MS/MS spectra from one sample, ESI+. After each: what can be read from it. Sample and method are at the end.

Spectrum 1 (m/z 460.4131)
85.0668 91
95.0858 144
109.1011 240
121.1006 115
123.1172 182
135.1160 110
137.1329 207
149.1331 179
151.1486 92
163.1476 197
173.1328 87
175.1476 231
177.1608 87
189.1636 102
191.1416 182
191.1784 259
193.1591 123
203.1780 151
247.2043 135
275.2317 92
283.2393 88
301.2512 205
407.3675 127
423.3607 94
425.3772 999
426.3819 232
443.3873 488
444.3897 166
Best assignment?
Ion C30H54NO2+, likely [M+NH4]+ of C30H50O2; structure open. Estimated probability 0.94. RT = 11.8 min.
Assigned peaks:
  443.3873 C30H51O2+ (NH3 lost)
  425.3772 C30H49O+ (H2O + NH3 lost)
  407.3675 C30H47+ (2 H2O + NH3 lost)
  301.2512 C21H33O+
  247.2043 C17H27O+
  203.1780 C15H23+
  193.1591 C13H21O+
  191.1784 C14H23+
  191.1416 C13H19O+
  189.1636 C14H21+
  175.1476 C13H19+
  173.1328 C13H17+
  163.1476 C12H19+
  151.1486 C11H19+
  149.1331 C11H17+
  137.1329 C10H17+
  135.1160 C10H15+
  123.1172 C9H15+
  121.1006 C9H13+
  109.1011 C8H13+
  95.0858 C7H11+

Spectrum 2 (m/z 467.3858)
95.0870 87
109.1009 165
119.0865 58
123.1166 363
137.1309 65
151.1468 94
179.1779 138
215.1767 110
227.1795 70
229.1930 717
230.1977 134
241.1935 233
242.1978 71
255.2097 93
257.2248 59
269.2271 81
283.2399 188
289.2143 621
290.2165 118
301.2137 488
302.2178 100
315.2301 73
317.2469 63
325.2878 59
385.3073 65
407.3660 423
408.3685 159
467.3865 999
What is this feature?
Composition C32H51O2+; not identified further. Estimated probability 0.98. RT = 13.7 min.
Assigned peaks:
  467.3865 precursor
  407.3660 C30H47+ (C2H4O2 lost)
  385.3073 C26H41O2+ (C6H10 lost)
  325.2878 C24H37+
  317.2469 C21H33O2+
  315.2301 C21H31O2+
  301.2137 C20H29O2+
  289.2143 C19H29O2+
  283.2399 C21H31+
  269.2271 C20H29+
  257.2248 C19H29+
  255.2097 C19H27+
  241.1935 C18H25+
  229.1930 C17H25+
  227.1795 C17H23+
  215.1767 C16H23+
  179.1779 C13H23+
  151.1468 C11H19+
  137.1309 C10H17+
  123.1166 C9H15+
  119.0865 C9H11+
  109.1009 C8H13+
  95.0870 C7H11+

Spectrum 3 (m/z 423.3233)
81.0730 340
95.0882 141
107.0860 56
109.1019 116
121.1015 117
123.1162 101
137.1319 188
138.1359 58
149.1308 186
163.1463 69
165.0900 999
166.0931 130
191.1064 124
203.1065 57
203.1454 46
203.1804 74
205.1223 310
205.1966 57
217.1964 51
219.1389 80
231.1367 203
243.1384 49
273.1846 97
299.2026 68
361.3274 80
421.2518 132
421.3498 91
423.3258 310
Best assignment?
Composition C29H43O2+; not identified further. Estimated probability 1.00. RT = 12.2 min.
Assigned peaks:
  423.3258 precursor
  299.2026 C20H27O2+
  273.1846 C18H25O2+
  243.1384 C16H19O2+
  231.1367 C15H19O2+
  219.1389 C14H19O2+
  217.1964 C16H25+
  205.1966 C15H25+
  205.1223 C13H17O2+
  203.1804 C15H23+
  203.1065 C13H15O2+
  191.1064 C12H15O2+
  165.0900 C10H13O2+
  163.1463 C12H19+
  149.1308 C11H17+
  137.1319 C10H17+
  123.1162 C9H15+
  121.1015 C9H13+
  109.1019 C8H13+
  107.0860 C8H11+
Ranked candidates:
  30% Vatiquinone, CC(C)=CCCC(C)=CCCC(C)=CCCC(C)(O)CCC1=C(C)C(=O)C(C)=C(C)C1=O as [M+H-H2O]+
  10% CC(C)=CCCC(C)=CC=CC(C)=CCCC1(C)CCc2c(C)c(O)c(C)c(C)c2O1 as [M+H]+
  60% none of these

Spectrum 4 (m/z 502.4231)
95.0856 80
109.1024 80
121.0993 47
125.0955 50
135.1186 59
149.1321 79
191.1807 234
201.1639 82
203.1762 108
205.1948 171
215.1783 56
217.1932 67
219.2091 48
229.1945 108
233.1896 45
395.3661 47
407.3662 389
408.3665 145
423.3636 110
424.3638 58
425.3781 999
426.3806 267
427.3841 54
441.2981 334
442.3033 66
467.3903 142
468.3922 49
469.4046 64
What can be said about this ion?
Ion C32H56NO3+, likely [M+NH4]+ of C32H52O3; structure open. Estimated probability 0.95. RT = 14.0 min.
Assigned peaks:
  467.3903 C32H51O2+ (H2O + NH3 lost)
  425.3781 C30H49O+ (C2H7NO2 lost)
  423.3636 C30H47O+ (C2H9NO2 lost)
  408.3665 C29H46N+ (C3H10O3 lost)
  407.3662 C30H47+ (C2H9NO3 lost)
  395.3661 C29H47+
  233.1896 C16H25O+
  229.1945 C17H25+
  219.2091 C16H27+
  217.1932 C16H25+
  215.1783 C16H23+
  205.1948 C15H25+
  201.1639 C15H21+
  191.1807 C14H23+
  149.1321 C11H17+
  125.0955 C8H13O+
  121.0993 C9H13+
  109.1024 C8H13+
  95.0856 C7H11+

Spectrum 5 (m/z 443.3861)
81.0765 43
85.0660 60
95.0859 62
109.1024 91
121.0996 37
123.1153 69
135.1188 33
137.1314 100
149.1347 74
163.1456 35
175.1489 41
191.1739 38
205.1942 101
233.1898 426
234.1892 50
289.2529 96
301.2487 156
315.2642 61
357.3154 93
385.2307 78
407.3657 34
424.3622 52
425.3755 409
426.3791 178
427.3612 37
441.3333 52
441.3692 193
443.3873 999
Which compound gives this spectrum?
Composition C30H51O2+; not identified further. Estimated probability 0.93. RT = 10.7 min.
Assigned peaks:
  443.3873 precursor
  427.3612 C29H47O2+ (CH4 lost)
  425.3755 C30H49O+ (H2O lost)
  407.3657 C30H47+ (2 H2O lost)
  357.3154 C25H41O+ (C5H10O lost)
  315.2642 C22H35O+
  301.2487 C21H33O+
  289.2529 C20H33O+
  233.1898 C16H25O+
  205.1942 C15H25+
  175.1489 C13H19+
  137.1314 C10H17+
  123.1153 C9H15+
  121.0996 C9H13+
  109.1024 C8H13+
  95.0859 C7H11+
  85.0660 C5H9O+

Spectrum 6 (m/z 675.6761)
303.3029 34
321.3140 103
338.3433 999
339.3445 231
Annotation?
Composition C44H87N2O2+; not identified further. Estimated probability 0.99. RT = 12.1 min.
Assigned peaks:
  338.3433 C22H44NO+
  321.3140 C22H41O+

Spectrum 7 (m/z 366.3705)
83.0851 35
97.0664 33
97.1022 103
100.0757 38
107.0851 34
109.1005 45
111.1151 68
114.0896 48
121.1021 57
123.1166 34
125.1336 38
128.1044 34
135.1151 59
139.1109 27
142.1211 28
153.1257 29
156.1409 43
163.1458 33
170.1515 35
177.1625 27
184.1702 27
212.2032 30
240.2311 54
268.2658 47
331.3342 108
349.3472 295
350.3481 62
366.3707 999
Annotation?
Ion C24H48NO+, likely [M+H]+ of C24H47NO; structure open. Estimated probability 0.94. RT = 14.1 min.
Assigned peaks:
  366.3707 precursor
  349.3472 C24H45O+ (NH3 lost)
  331.3342 C24H43+ (H2O + NH3 lost)
  268.2658 C17H34NO+ (C7H14 lost)
  240.2311 C15H30NO+
  184.1702 C11H22NO+
  177.1625 C13H21+
  153.1257 C10H17O+
  142.1211 C8H16NO+
  139.1109 C9H15O+
  135.1151 C10H15+
  125.1336 C9H17+
  123.1166 C9H15+
  121.1021 C9H13+
  114.0896 C6H12NO+
  111.1151 C8H15+
  109.1005 C8H13+
  107.0851 C8H11+
  100.0757 C5H10NO+
  97.1022 C7H13+
  97.0664 C6H9O+
  83.0851 C6H11+

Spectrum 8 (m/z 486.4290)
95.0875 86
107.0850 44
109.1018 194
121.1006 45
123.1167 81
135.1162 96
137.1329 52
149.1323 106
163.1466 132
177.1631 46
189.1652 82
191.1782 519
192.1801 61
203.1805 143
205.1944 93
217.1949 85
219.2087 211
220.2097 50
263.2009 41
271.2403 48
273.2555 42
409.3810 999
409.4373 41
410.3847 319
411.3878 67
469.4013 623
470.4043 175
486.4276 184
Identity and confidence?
Ion C32H56NO2+, likely [M+NH4]+ of C32H52O2; structure open. Likely class: Prenol lipids. Estimated probability 0.92. RT = 13.4 min.
Assigned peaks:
  486.4276 precursor
  469.4013 C32H53O2+ (NH3 lost)
  409.3810 C30H49+ (C2H7NO2 lost)
  273.2555 C20H33+
  271.2403 C20H31+
  263.2009 C17H27O2+
  219.2087 C16H27+
  217.1949 C16H25+
  205.1944 C15H25+
  203.1805 C15H23+
  191.1782 C14H23+
  189.1652 C14H21+
  177.1631 C13H21+
  163.1466 C12H19+
  149.1323 C11H17+
  137.1329 C10H17+
  135.1162 C10H15+
  123.1167 C9H15+
  121.1006 C9H13+
  109.1018 C8H13+
  107.0850 C8H11+
Ranked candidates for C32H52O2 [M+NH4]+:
  19% lupeol acetate, C=C(C)C1CCC2(C)CCC3(C)C(CCC4C5(C)CCC(OC(C)=O)C(C)(C)C5CCC43C)C12
  12% taraxasterol acetate, C=C1CCC2(C)CCC3(C)C(CCC4C5(C)CCC(OC(C)=O)C(C)(C)C5CCC43C)C2C1C
  9% Germanicol acetate, CC(=O)OC1CCC2(C)C(CCC3(C)C2CCC2C4=CC(C)(C)CCC4(C)CCC23C)C1(C)C
  60% none of these

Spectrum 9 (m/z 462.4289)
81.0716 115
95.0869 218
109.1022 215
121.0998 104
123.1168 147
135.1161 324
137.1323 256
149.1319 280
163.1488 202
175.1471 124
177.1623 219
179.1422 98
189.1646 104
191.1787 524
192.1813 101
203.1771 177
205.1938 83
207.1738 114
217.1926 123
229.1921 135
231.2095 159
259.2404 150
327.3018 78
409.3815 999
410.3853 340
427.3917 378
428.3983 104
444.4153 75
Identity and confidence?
Ion C30H56NO2+, likely [M+NH4]+ of C30H52O2; structure open. Estimated probability 0.95. RT = 11.4 min.
Assigned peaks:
  444.4153 C30H54NO+ (H2O lost)
  427.3917 C30H51O+ (H2O + NH3 lost)
  409.3815 C30H49+ (2 H2O + NH3 lost)
  259.2404 C19H31+
  231.2095 C17H27+
  229.1921 C17H25+
  217.1926 C16H25+
  207.1738 C14H23O+
  205.1938 C15H25+
  203.1771 C15H23+
  191.1787 C14H23+
  189.1646 C14H21+
  179.1422 C12H19O+
  177.1623 C13H21+
  175.1471 C13H19+
  163.1488 C12H19+
  149.1319 C11H17+
  137.1323 C10H17+
  135.1161 C10H15+
  123.1168 C9H15+
  121.0998 C9H13+
  109.1022 C8H13+
  95.0869 C7H11+
  81.0716 C6H9+

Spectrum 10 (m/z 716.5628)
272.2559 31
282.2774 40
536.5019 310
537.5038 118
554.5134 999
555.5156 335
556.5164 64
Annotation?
[M+H-H2O]+ of HexCer 34:0;O4, C40H79NO10. Estimated probability 0.97. RT = 13.7 min.
Assigned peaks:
  554.5134 C34H68NO4+
  536.5019 C34H66NO3+

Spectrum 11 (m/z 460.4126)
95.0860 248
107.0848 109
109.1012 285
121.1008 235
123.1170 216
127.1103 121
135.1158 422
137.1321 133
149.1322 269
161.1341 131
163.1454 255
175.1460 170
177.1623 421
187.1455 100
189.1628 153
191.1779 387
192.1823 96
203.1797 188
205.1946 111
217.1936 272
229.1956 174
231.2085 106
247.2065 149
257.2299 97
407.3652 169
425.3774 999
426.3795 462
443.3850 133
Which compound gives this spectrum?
Ion C30H54NO2+, likely [M+NH4]+ of C30H50O2; structure open. Estimated probability 0.95. RT = 12.4 min.
Assigned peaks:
  443.3850 C30H51O2+ (NH3 lost)
  425.3774 C30H49O+ (H2O + NH3 lost)
  407.3652 C30H47+ (2 H2O + NH3 lost)
  247.2065 C17H27O+
  231.2085 C17H27+
  229.1956 C17H25+
  217.1936 C16H25+
  205.1946 C15H25+
  203.1797 C15H23+
  191.1779 C14H23+
  189.1628 C14H21+
  177.1623 C13H21+
  175.1460 C13H19+
  149.1322 C11H17+
  137.1321 C10H17+
  135.1158 C10H15+
  127.1103 C8H15O+
  123.1170 C9H15+
  121.1008 C9H13+
  109.1012 C8H13+
  107.0848 C8H11+
  95.0860 C7H11+

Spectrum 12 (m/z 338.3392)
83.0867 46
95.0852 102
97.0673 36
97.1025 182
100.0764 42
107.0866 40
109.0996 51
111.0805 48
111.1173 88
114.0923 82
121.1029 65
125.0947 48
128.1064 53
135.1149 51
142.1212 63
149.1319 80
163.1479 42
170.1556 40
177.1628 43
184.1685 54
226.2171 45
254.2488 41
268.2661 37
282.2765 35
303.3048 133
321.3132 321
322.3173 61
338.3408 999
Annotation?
Composition C22H44NO+; not identified further. Likely class: Fatty Acyls. Estimated probability 1.00. RT = 12.0 min.
Assigned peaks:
  338.3408 precursor
  321.3132 C22H41O+ (NH3 lost)
  303.3048 C22H39+ (H2O + NH3 lost)
  282.2765 C18H36NO+ (C4H8 lost)
  268.2661 C17H34NO+ (C5H10 lost)
  254.2488 C16H32NO+ (C6H12 lost)
  226.2171 C14H28NO+
  184.1685 C11H22NO+
  177.1628 C13H21+
  170.1556 C10H20NO+
  163.1479 C12H19+
  149.1319 C11H17+
  142.1212 C8H16NO+
  135.1149 C10H15+
  128.1064 C7H14NO+
  125.0947 C8H13O+
  114.0923 C6H12NO+
  111.1173 C8H15+
  111.0805 C7H11O+
  109.0996 C8H13+
  107.0866 C8H11+
  100.0764 C5H10NO+
  97.1025 C7H13+
  95.0852 C7H11+
  83.0867 C6H11+

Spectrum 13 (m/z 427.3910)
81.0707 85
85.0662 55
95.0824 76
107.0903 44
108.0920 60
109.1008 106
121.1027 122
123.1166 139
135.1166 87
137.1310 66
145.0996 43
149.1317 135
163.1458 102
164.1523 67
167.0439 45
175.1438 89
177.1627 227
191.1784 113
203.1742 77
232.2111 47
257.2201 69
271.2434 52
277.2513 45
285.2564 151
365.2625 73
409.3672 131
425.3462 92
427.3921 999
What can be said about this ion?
Composition C30H51O+; not identified further. Estimated probability 0.98. RT = 11.1 min.
Assigned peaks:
  427.3921 precursor
  285.2564 C21H33+
  277.2513 C19H33O+
  271.2434 C20H31+
  191.1784 C14H23+
  177.1627 C13H21+
  149.1317 C11H17+
  145.0996 C11H13+
  137.1310 C10H17+
  135.1166 C10H15+
  123.1166 C9H15+
  121.1027 C9H13+
  109.1008 C8H13+
  85.0662 C5H9O+
  81.0707 C6H9+
Ranked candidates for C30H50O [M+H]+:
  10% Friedelin, CC1C(=O)CCC2C1(C)CCC1C2(C)CCC2(C)C3CC(C)(C)CCC3(C)CCC12C
  90% none of these

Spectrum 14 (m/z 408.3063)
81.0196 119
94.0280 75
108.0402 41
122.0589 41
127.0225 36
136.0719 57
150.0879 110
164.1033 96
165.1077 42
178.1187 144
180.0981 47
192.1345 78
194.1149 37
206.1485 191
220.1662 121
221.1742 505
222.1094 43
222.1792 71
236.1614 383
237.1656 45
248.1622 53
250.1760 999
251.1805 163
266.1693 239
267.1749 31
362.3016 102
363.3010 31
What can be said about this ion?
Unassigned. RT = 9.4 min

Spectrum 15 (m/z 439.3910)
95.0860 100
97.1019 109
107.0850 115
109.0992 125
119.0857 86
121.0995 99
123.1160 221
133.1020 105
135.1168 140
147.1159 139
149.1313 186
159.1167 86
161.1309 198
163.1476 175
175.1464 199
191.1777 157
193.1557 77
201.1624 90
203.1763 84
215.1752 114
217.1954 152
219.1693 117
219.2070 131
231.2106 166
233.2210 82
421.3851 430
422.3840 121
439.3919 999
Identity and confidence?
Composition C31H51O+; not identified further. Estimated probability 1.00. RT = 13.8 min.
Assigned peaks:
  439.3919 precursor
  421.3851 C31H49+ (H2O lost)
  231.2106 C17H27+
  217.1954 C16H25+
  201.1624 C15H21+
  191.1777 C14H23+
  175.1464 C13H19+
  163.1476 C12H19+
  161.1309 C12H17+
  159.1167 C12H15+
  149.1313 C11H17+
  147.1159 C11H15+
  135.1168 C10H15+
  133.1020 C10H13+
  123.1160 C9H15+
  121.0995 C9H13+
  119.0857 C9H11+
  109.0992 C8H13+
  107.0850 C8H11+
  97.1019 C7H13+
  95.0860 C7H11+

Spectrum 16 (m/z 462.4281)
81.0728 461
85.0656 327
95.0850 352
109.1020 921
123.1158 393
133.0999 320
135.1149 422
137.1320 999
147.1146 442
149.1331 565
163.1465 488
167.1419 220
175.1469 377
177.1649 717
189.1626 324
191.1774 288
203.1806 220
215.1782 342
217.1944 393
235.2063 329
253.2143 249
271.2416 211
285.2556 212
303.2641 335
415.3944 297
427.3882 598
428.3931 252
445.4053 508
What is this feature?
Ion C30H56NO2+, likely [M+NH4]+ of C30H52O2; structure open. Estimated probability 0.92. RT = 10.9 min.
Assigned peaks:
  445.4053 C30H53O2+ (NH3 lost)
  427.3882 C30H51O+ (H2O + NH3 lost)
  415.3944 C29H51O+ (CH5NO lost)
  303.2641 C21H35O+
  253.2143 C16H29O2+
  235.2063 C16H27O+
  217.1944 C16H25+
  215.1782 C16H23+
  203.1806 C15H23+
  191.1774 C14H23+
  189.1626 C14H21+
  177.1649 C13H21+
  175.1469 C13H19+
  167.1419 C11H19O+
  163.1465 C12H19+
  149.1331 C11H17+
  147.1146 C11H15+
  137.1320 C10H17+
  135.1149 C10H15+
  133.0999 C10H13+
  123.1158 C9H15+
  109.1020 C8H13+
  95.0850 C7H11+
  85.0656 C5H9O+

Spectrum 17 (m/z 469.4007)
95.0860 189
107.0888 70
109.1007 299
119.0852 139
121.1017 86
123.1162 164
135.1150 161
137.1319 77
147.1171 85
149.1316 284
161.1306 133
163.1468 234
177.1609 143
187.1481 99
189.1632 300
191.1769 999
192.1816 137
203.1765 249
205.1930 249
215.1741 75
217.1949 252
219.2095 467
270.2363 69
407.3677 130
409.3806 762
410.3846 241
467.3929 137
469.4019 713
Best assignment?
Composition C32H53O2+; not identified further. Estimated probability 1.00. RT = 13.4 min.
Assigned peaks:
  469.4019 precursor
  409.3806 C30H49+ (C2H4O2 lost)
  407.3677 C30H47+ (C2H6O2 lost)
  219.2095 C16H27+
  217.1949 C16H25+
  205.1930 C15H25+
  191.1769 C14H23+
  189.1632 C14H21+
  187.1481 C14H19+
  163.1468 C12H19+
  161.1306 C12H17+
  149.1316 C11H17+
  147.1171 C11H15+
  137.1319 C10H17+
  135.1150 C10H15+
  123.1162 C9H15+
  121.1017 C9H13+
  119.0852 C9H11+
  109.1007 C8H13+
  95.0860 C7H11+

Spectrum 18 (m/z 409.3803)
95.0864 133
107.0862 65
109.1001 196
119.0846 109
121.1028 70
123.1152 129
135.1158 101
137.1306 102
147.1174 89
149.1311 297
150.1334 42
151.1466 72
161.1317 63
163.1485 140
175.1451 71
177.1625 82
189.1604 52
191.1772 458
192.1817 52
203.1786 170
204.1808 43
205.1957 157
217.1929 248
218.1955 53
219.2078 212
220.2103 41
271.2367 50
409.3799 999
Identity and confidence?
Composition C30H49+; not identified further. Estimated probability 1.00. Co-elutes with scan 17, which gives this ion as a fragment: possibly formed in the source. RT = 13.4 min.
Assigned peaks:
  409.3799 precursor
  219.2078 C16H27+
  217.1929 C16H25+
  205.1957 C15H25+
  203.1786 C15H23+
  191.1772 C14H23+
  177.1625 C13H21+
  163.1485 C12H19+
  161.1317 C12H17+
  151.1466 C11H19+
  149.1311 C11H17+
  147.1174 C11H15+
  137.1306 C10H17+
  135.1158 C10H15+
  123.1152 C9H15+
  121.1028 C9H13+
  119.0846 C9H11+
  109.1001 C8H13+
  107.0862 C8H11+
  95.0864 C7H11+

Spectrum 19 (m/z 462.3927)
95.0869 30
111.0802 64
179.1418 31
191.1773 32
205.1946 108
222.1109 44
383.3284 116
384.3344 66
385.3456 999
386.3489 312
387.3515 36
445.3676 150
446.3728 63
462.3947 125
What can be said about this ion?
Ion C29H52NO3+, likely [M+NH4]+ of C29H48O3; structure open. Estimated probability 0.95. RT = 13.1 min.
Assigned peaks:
  462.3947 precursor
  445.3676 C29H49O3+ (NH3 lost)
  385.3456 C27H45O+ (C2H7NO2 lost)
  383.3284 C27H43O+ (C2H9NO2 lost)
  222.1109 C12H16NO3+
  205.1946 C15H25+
  111.0802 C7H11O+

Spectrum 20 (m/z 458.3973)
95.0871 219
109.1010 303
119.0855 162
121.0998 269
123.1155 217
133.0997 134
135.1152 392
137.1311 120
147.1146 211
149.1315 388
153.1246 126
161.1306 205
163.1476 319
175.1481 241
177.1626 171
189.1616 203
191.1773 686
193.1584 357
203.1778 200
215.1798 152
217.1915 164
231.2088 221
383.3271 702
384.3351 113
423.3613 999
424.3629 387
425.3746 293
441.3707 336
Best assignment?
Ion C30H52NO2+, likely [M+NH4]+ of C30H48O2; structure open. Estimated probability 0.97. RT = 13.0 min.
Assigned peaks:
  441.3707 C30H49O2+ (NH3 lost)
  423.3613 C30H47O+ (H2O + NH3 lost)
  383.3271 C27H43O+ (C3H9NO lost)
  231.2088 C17H27+
  215.1798 C16H23+
  203.1778 C15H23+
  193.1584 C13H21O+
  191.1773 C14H23+
  189.1616 C14H21+
  177.1626 C13H21+
  175.1481 C13H19+
  163.1476 C12H19+
  161.1306 C12H17+
  149.1315 C11H17+
  147.1146 C11H15+
  137.1311 C10H17+
  135.1152 C10H15+
  133.0997 C10H13+
  123.1155 C9H15+
  121.0998 C9H13+
  119.0855 C9H11+
  109.1010 C8H13+
  95.0871 C7H11+

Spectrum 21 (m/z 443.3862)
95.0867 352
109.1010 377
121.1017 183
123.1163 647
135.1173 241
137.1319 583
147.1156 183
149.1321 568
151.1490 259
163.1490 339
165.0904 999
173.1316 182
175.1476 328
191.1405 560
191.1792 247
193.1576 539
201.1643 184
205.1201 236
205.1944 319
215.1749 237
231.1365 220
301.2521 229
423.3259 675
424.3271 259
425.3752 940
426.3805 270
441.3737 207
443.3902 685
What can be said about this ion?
Ion C30H51O2+, likely [M+H]+ of C30H50O2; structure open. Estimated probability 0.91. RT = 11.9 min.
Assigned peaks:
  443.3902 precursor
  425.3752 C30H49O+ (H2O lost)
  301.2521 C21H33O+
  231.1365 C15H19O2+
  205.1944 C15H25+
  205.1201 C13H17O2+
  201.1643 C15H21+
  193.1576 C13H21O+
  191.1792 C14H23+
  191.1405 C13H19O+
  175.1476 C13H19+
  173.1316 C13H17+
  165.0904 C10H13O2+
  163.1490 C12H19+
  151.1490 C11H19+
  149.1321 C11H17+
  147.1156 C11H15+
  137.1319 C10H17+
  135.1173 C10H15+
  123.1163 C9H15+
  121.1017 C9H13+
  109.1010 C8H13+
  95.0867 C7H11+

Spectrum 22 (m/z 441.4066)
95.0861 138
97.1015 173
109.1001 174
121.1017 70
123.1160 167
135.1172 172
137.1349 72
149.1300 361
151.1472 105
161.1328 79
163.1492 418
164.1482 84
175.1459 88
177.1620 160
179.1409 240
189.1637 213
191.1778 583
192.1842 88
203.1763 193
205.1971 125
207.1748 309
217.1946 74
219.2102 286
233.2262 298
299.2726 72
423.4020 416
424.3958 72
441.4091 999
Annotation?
Ion C31H53O+, likely [M+H]+ of C31H52O; structure open. Likely class: Prenol lipids. Estimated probability 0.91. RT = 14.7 min.
Assigned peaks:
  441.4091 precursor
  423.4020 C31H51+ (H2O lost)
  299.2726 C22H35+
  233.2262 C17H29+
  219.2102 C16H27+
  217.1946 C16H25+
  207.1748 C14H23O+
  205.1971 C15H25+
  191.1778 C14H23+
  189.1637 C14H21+
  179.1409 C12H19O+
  177.1620 C13H21+
  175.1459 C13H19+
  163.1492 C12H19+
  161.1328 C12H17+
  151.1472 C11H19+
  135.1172 C10H15+
  123.1160 C9H15+
  121.1017 C9H13+
  109.1001 C8H13+
  97.1015 C7H13+
  95.0861 C7H11+

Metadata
Source given for the study: eudicotyledons
Acquired on: Maxis II q-TOF
Preparation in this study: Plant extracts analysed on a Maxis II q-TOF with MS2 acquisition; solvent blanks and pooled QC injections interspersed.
Material: main branch
Study: Various plant parts
